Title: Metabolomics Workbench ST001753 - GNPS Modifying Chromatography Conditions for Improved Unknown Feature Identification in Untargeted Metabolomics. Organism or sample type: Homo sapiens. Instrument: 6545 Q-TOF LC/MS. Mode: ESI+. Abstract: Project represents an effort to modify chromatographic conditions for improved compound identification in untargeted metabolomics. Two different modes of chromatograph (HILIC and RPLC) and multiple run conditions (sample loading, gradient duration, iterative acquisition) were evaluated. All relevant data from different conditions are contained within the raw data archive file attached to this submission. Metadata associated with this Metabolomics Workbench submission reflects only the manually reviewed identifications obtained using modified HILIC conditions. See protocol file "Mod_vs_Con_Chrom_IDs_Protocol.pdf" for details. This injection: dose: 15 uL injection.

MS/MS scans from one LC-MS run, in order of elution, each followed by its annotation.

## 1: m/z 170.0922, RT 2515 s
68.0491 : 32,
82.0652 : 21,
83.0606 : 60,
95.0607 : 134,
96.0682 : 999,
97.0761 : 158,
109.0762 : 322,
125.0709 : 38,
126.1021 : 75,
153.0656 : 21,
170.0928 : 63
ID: Putatively 3-methylhistidine (C7H11N3O2, [M+H]+): Cn1cncc1CC(N)C(=O)O.
Annotated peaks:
  68.0491 = C4H6N+
  83.0606 = C4H7N2+ (loss of C3H5NO2)
  95.0607 = C5H7N2+ (loss of C2H5NO2)
  97.0761 = C5H9N2+ (loss of C2H3NO2)
  109.0762 = C6H9N2+ (loss of CH3NO2)
  125.0709 = C6H9N2O+ (loss of CH3NO)
  126.1021 = C6H12N3+ (loss of CO2)
  153.0656 = C7H9N2O2+ (loss of NH3)
  170.0928 = precursor

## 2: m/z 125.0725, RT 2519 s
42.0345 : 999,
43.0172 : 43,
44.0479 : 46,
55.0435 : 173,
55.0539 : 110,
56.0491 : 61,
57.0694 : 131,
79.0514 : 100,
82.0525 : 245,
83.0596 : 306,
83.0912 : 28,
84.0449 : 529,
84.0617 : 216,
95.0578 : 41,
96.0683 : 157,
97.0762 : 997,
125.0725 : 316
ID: Ion formula C6H9N2O+; adduct and structure open.
Annotated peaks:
  42.0345 = C2H4N+ (loss of C4H5NO)
  43.0172 = C2H3O+ (loss of C4H6N2)
  55.0539 = C4H7+ (loss of C2H2N2O)
  57.0694 = C4H9+ (loss of C2N2O)
  83.0596 = C4H7N2+ (loss of C2H2O)
  84.0449 = C4H6NO+ (loss of C2H3N)
  97.0762 = C5H9N2+ (loss of CO)

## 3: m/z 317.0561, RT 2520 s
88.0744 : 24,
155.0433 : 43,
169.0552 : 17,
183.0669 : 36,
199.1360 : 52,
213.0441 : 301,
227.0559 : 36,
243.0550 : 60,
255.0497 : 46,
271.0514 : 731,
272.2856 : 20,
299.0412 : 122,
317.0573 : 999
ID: Not annotated.
